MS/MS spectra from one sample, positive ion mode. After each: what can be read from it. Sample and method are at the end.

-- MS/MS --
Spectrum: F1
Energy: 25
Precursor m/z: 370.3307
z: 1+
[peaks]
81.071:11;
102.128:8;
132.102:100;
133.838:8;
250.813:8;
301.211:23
The ion is C22H44NO3+. Elutes at 237 s.
Assigned peaks: 81.071 = C6H9+; 102.128 = C6H16N+; 132.102 = C6H14NO2+

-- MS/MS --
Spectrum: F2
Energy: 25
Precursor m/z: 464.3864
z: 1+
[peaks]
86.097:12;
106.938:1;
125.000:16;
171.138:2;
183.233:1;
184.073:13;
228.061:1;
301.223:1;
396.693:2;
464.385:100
The ion is C25H55NO4P+. Elutes at 236 s.
Assigned peaks: 86.097 = C5H12N+; 125.000 = C2H6O4P+; 184.073 = C5H15NO4P+; 464.385 = precursor

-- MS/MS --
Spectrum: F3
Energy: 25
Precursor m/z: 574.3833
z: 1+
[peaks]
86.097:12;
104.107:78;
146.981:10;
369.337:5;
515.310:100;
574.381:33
C28H58NNaO7P+; most likely C28H58NO7P as [M+Na]+. No structure assigned. Likely class: Glycerophospholipids. Elutes at 234 s.
Assigned peaks: 86.097 = C5H12N+; 104.107 = C5H14NO+; 369.337 = C23H45O3+; 515.310 = C25H49NaO7P+; 574.381 = precursor

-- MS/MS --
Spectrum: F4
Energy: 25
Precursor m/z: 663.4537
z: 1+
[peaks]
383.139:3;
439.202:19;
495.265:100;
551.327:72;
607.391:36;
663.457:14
Level 2: Tris(2,4-di-tert-butylphenyl)phosphate | C42H63O4P | [M+H]+ | CC(C)(C)c1ccc(OP(=O)(Oc2ccc(C(C)(C)C)cc2C(C)(C)C)Oc2ccc(C(C)(C)C)cc2C(C)(C)C)c(C(C)(C)C)c1. Belongs to Organic phosphoric acids and derivatives. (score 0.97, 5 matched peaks). Elutes at 237 s.
Assigned peaks: 495.265 = C30H40O4P+; 551.327 = C34H48O4P+; 607.391 = C38H56O4P+; 663.457 = precursor

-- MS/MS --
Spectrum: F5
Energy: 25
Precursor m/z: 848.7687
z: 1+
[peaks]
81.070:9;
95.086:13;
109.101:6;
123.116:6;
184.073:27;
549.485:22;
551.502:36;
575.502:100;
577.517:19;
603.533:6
Level 3: TG 50:2 | C53H98O6 | [M+NH4]+. Only the total of carbons and double bonds is known. Elutes at 231 s.
Assigned peaks: 81.070 = C6H9+; 95.086 = C7H11+; 109.101 = C8H13+; 123.116 = C9H15+

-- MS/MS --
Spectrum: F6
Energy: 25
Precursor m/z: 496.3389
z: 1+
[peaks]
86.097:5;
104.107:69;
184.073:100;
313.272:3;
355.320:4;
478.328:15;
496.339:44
lysophosphatidylcholine; LPC 16:0; C24H50NO7P; [M+H]+. The spectrum gives chain length, not branching or attachment site. Elutes at 227 s.
Assigned peaks: 86.097 = C5H12N+; 104.107 = C5H14NO+; 184.073 = C5H15NO4P+; 478.328 = C24H49NO6P+; 496.339 = precursor

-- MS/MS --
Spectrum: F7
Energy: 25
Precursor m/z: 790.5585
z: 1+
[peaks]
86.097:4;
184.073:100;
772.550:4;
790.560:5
C42H81NO10P+; most likely C42H80NO10P as [M+H]+. No structure assigned. Likely class: Glycerophospholipids. Elutes at 240 s.
Assigned peaks: 86.097 = C5H12N+; 184.073 = C5H15NO4P+; 772.550 = C42H79NO9P+; 790.560 = precursor

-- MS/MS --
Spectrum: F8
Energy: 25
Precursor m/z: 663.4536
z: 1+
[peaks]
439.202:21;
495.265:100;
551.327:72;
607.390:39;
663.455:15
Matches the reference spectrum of Tris(2,4-di-tert-butylphenyl)phosphate. Formula C42H63O4P, ion [M+H]+, structure CC(C)(C)c1ccc(OP(=O)(Oc2ccc(C(C)(C)C)cc2C(C)(C)C)Oc2ccc(C(C)(C)C)cc2C(C)(C)C)c(C(C)(C)C)c1. No standard was run, so an isomer is possible. Class: Organic phosphoric acids and derivatives. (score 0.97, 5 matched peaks). Elutes at 230 s.
Assigned peaks: 495.265 = C30H40O4P+; 551.327 = C34H48O4P+; 607.390 = C38H56O4P+; 663.455 = precursor

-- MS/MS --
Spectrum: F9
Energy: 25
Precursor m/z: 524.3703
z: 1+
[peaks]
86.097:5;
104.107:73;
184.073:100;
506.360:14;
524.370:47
Fragments are those of a lysophosphatidylcholine. Mass fits LPC 18:0, C26H54NO7P, as [M+H]+. Elutes at 224 s.
Assigned peaks: 86.097 = C5H12N+; 104.107 = C5H14NO+; 184.073 = C5H15NO4P+; 506.360 = C26H53NO6P+; 524.370 = precursor

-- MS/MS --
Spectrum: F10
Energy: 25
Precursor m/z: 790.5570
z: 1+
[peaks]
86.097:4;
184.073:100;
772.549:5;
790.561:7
C42H81NO10P+; most likely C42H80NO10P as [M+H]+. No structure assigned. Likely class: Glycerophospholipids. Elutes at 229 s.
Assigned peaks: 184.073 = C5H15NO4P+; 772.549 = C42H79NO9P+; 790.561 = precursor

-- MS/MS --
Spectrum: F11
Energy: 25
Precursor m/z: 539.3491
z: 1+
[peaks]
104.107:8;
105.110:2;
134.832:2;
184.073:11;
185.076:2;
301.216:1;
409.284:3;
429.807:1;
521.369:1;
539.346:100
No confident match or formula. Elutes at 222 s.

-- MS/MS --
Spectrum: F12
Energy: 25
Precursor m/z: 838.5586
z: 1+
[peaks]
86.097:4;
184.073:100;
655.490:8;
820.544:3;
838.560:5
The ion is C46H81NO10P+. Likely class: Glycerophospholipids. Elutes at 236 s.
Assigned peaks: 86.097 = C5H12N+; 184.073 = C5H15NO4P+; 838.560 = precursor

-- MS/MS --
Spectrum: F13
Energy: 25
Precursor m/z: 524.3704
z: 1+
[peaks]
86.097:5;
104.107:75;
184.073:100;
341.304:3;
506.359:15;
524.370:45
Level 3: LPC 18:0 | C26H54NO7P | [M+H]+. The spectrum gives chain length, not branching or attachment site. Elutes at 231 s.
Assigned peaks: 86.097 = C5H12N+; 104.107 = C5H14NO+; 184.073 = C5H15NO4P+; 524.370 = precursor

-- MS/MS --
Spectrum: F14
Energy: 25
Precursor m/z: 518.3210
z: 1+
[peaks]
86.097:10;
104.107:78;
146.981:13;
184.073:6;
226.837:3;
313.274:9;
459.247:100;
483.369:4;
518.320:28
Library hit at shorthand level: LPC 16:0 | C24H50NO7P | [M+Na]+. Branching and the place of the chain on the backbone are not determined. Class: lysophosphatidylcholine. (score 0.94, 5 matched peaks). Elutes at 228 s.
Assigned peaks: 86.097 = C5H12N+; 104.107 = C5H14NO+; 146.981 = C2H5NaO4P+; 313.274 = C19H37O3+; 459.247 = C21H41NaO7P+; 518.320 = precursor

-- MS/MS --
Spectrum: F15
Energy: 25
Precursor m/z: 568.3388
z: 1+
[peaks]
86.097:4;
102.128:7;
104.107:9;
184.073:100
Fragments are those of a lysophosphatidylcholine. Mass fits LPC 22:6, C30H50NO7P, as [M+H]+. The chain is known only by its carbons and double bonds. Elutes at 224 s.
Assigned peaks: 86.097 = C5H12N+; 102.128 = C6H16N+; 104.107 = C5H14NO+; 184.073 = C5H15NO4P+

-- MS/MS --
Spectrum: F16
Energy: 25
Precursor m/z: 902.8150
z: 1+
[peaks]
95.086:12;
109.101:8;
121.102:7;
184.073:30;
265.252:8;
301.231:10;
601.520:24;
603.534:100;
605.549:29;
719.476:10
triacylglycerol; TG 54:3; C57H104O6; [M+NH4]+. Sum composition; the individual chains are not resolved. Elutes at 232 s.
Assigned peaks: 95.086 = C7H11+; 109.101 = C8H13+; 121.102 = C9H13+; 265.252 = C18H33O+; 601.520 = C39H69O4+; 603.534 = C39H71O4+; 605.549 = C39H73O4+

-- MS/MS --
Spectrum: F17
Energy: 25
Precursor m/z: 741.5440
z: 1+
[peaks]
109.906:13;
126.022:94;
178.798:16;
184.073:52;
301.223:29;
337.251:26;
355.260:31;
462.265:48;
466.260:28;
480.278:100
Not annotated. Elutes at 229 s.

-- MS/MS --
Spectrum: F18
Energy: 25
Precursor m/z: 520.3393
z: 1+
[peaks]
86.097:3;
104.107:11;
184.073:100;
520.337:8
[M+H]+ of LPC 18:2, C26H50NO7P (rule-based lipid annotation). The chain is known only by its carbons and double bonds. Elutes at 235 s.
Assigned peaks: 104.107 = C5H14NO+; 184.073 = C5H15NO4P+; 520.337 = precursor

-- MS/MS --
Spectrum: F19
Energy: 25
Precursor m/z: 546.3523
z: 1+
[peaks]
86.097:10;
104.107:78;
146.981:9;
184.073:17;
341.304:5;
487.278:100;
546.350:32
Lipid LPC 18:0 (C26H54NO7P, [M+Na]+), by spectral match. Class: lysophosphatidylcholine. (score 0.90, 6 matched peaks). Elutes at 228 s.
Assigned peaks: 104.107 = C5H14NO+; 546.350 = precursor

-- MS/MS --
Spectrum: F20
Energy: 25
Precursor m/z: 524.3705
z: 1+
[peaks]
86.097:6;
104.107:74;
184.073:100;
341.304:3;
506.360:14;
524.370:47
Level 3: LPC 18:0 | C26H54NO7P | [M+H]+. The spectrum gives chain length, not branching or attachment site. Elutes at 238 s.
Assigned peaks: 86.097 = C5H12N+; 104.107 = C5H14NO+; 184.073 = C5H15NO4P+; 506.360 = C26H53NO6P+; 524.370 = precursor

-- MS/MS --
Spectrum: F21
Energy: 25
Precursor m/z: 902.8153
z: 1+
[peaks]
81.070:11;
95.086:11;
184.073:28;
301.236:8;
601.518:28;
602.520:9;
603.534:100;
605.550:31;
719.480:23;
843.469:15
Lipid: TG 54:3 (C57H104O6, [M+NH4]+). Sum composition; the individual chains are not resolved. Elutes at 239 s.
Assigned peaks: 81.070 = C6H9+; 95.086 = C7H11+; 601.518 = C39H69O4+; 603.534 = C39H71O4+; 605.550 = C39H73O4+

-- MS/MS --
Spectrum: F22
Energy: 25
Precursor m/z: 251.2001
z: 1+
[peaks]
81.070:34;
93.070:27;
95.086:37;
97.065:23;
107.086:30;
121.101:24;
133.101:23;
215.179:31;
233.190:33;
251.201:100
The ion is C16H27O2+. Elutes at 234 s.
Assigned peaks: 81.070 = C6H9+; 93.070 = C7H9+; 95.086 = C7H11+; 97.065 = C6H9O+; 107.086 = C8H11+; 121.101 = C9H13+; 133.101 = C10H13+; 215.179 = C16H23+; 233.190 = C16H25O+; 251.201 = precursor

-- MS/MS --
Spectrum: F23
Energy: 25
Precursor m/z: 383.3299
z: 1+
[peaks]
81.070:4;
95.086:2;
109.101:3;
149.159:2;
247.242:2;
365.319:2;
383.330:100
The ion is C27H43O+. Likely class: Steroids and steroid derivatives. Elutes at 233 s.
Assigned peaks: 81.070 = C6H9+; 95.086 = C7H11+; 109.101 = C8H13+; 247.242 = C18H31+; 383.330 = precursor

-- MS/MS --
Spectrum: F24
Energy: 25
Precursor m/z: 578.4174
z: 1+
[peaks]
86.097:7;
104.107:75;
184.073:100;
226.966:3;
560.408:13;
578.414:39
LPC 22:1, C30H60NO7P, [M+H]+; lysophosphatidylcholine by its class-specific fragments. Double-bond position and branching are not determined. Elutes at 236 s.
Assigned peaks: 86.097 = C5H12N+; 104.107 = C5H14NO+; 184.073 = C5H15NO4P+; 560.408 = C30H59NO6P+; 578.414 = precursor

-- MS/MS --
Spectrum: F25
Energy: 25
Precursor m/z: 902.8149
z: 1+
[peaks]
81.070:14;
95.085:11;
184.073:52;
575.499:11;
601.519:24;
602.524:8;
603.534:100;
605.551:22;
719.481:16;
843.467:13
Level 3: TG 54:3 | C57H104O6 | [M+NH4]+. Sum composition; the individual chains are not resolved. Elutes at 224 s.
Assigned peaks: 81.070 = C6H9+; 95.085 = C7H11+; 601.519 = C39H69O4+; 603.534 = C39H71O4+; 605.551 = C39H73O4+

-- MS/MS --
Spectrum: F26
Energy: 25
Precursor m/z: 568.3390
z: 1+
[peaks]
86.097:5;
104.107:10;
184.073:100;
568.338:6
[M+H]+ of LPC 22:6, C30H50NO7P (rule-based lipid annotation). Double-bond position and branching are not determined. Elutes at 238 s.
Assigned peaks: 86.097 = C5H12N+; 104.107 = C5H14NO+; 184.073 = C5H15NO4P+; 568.338 = precursor

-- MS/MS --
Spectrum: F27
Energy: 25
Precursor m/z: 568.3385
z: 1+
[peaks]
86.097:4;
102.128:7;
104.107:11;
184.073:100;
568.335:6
[M+H]+ of LPC 22:6, C30H50NO7P (rule-based lipid annotation). Double-bond position and branching are not determined. Elutes at 231 s.
Assigned peaks: 86.097 = C5H12N+; 102.128 = C6H16N+; 104.107 = C5H14NO+; 184.073 = C5H15NO4P+; 568.335 = precursor

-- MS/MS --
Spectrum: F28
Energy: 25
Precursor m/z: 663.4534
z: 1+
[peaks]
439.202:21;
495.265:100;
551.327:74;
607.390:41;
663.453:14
Level 2: Tris(2,4-di-tert-butylphenyl)phosphate | C42H63O4P | [M+H]+ | O(c1ccc(C(C)(C)C)cc1C(C)(C)C)P(=O)(Oc1ccc(C(C)(C)C)cc1C(C)(C)C)Oc1ccc(C(C)(C)C)cc1C(C)(C)C Stereochemistry is not determined. (Organic phosphoric acids and derivatives). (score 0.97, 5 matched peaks). Elutes at 223 s.
Assigned peaks: 439.202 = C26H32O4P+; 495.265 = C30H40O4P+; 607.390 = C38H56O4P+; 663.453 = precursor

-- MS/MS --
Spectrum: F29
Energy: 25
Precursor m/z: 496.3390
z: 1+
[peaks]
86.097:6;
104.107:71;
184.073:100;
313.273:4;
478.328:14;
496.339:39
Lipid: LPC 16:0 (C24H50NO7P, [M+H]+). Branching and the place of the chain on the backbone are not determined. Elutes at 234 s.
Assigned peaks: 86.097 = C5H12N+; 104.107 = C5H14NO+; 184.073 = C5H15NO4P+; 478.328 = C24H49NO6P+; 496.339 = precursor

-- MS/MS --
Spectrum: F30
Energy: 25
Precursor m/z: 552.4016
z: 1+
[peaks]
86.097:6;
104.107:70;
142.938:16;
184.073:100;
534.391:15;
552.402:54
Lipid: LPC 20:0 (C28H58NO7P, [M+H]+). The spectrum gives chain length, not branching or attachment site. Elutes at 230 s.
Assigned peaks: 86.097 = C5H12N+; 104.107 = C5H14NO+; 184.073 = C5H15NO4P+; 534.391 = C28H57NO6P+; 552.402 = precursor

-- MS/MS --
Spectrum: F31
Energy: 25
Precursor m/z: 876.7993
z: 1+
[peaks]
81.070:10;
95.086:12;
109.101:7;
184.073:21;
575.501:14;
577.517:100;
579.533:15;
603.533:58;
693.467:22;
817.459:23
triacylglycerol; TG 52:2; C55H102O6; [M+NH4]+. Sum composition; the individual chains are not resolved. Elutes at 237 s.
Assigned peaks: 81.070 = C6H9+; 95.086 = C7H11+; 109.101 = C8H13+

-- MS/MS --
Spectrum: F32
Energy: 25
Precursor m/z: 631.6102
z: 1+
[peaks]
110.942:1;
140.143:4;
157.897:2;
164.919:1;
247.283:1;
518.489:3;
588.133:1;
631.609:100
No confident match or formula. Elutes at 228 s.

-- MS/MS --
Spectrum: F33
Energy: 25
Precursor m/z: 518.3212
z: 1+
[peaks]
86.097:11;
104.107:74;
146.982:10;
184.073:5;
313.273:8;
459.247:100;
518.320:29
[M+Na]+ of LPC 16:0, C24H50NO7P; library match, given at the level the spectrum supports. (lysophosphatidylcholine). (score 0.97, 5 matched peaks). Elutes at 238 s.
Assigned peaks: 86.097 = C5H12N+; 104.107 = C5H14NO+; 146.982 = C2H5NaO4P+; 459.247 = C21H41NaO7P+; 518.320 = precursor

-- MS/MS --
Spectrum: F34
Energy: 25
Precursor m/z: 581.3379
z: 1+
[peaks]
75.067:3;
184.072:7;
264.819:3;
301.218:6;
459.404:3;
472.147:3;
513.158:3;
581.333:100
No annotation. Elutes at 224 s.

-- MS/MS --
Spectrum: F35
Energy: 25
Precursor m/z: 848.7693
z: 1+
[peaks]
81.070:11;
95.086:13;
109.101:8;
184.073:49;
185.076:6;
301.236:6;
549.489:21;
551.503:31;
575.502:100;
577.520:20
[M+NH4]+ of TG 50:2, C53H98O6 (rule-based lipid annotation). Elutes at 239 s.
Assigned peaks: 81.070 = C6H9+; 95.086 = C7H11+; 109.101 = C8H13+; 549.489 = C35H65O4+; 551.503 = C35H67O4+; 575.502 = C37H67O4+; 577.520 = C37H69O4+

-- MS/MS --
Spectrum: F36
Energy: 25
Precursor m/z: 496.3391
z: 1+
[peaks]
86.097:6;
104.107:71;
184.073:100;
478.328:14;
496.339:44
lysophosphatidylcholine; LPC 16:0; C24H50NO7P; [M+H]+. Elutes at 241 s.
Assigned peaks: 86.097 = C5H12N+; 104.107 = C5H14NO+; 184.073 = C5H15NO4P+; 478.328 = C24H49NO6P+; 496.339 = precursor

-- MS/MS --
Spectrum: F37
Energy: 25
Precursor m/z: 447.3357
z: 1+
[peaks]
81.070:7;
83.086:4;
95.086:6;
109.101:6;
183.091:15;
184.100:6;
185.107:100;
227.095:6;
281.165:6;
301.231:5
C30H43N2O+; most likely C30H42N2O as [M+H]+. No structure assigned. Likely class: Benzene and substituted derivatives. Elutes at 222 s.
Assigned peaks: 81.070 = C6H9+; 83.086 = C6H11+; 95.086 = C7H11+; 109.101 = C8H13+; 185.107 = C12H13N2+; 281.165 = C18H21N2O+

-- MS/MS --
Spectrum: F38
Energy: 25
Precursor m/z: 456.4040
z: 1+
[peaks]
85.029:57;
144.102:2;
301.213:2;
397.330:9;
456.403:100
Fragments are those of a acylcarnitine. Mass fits CAR 20:0, C27H53NO4, as [M+H]+. Elutes at 223 s.
Assigned peaks: 85.029 = C4H5O2+; 456.403 = precursor

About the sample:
Mass spectrometer: Thermo Q Exactive Plus Orbitrap
This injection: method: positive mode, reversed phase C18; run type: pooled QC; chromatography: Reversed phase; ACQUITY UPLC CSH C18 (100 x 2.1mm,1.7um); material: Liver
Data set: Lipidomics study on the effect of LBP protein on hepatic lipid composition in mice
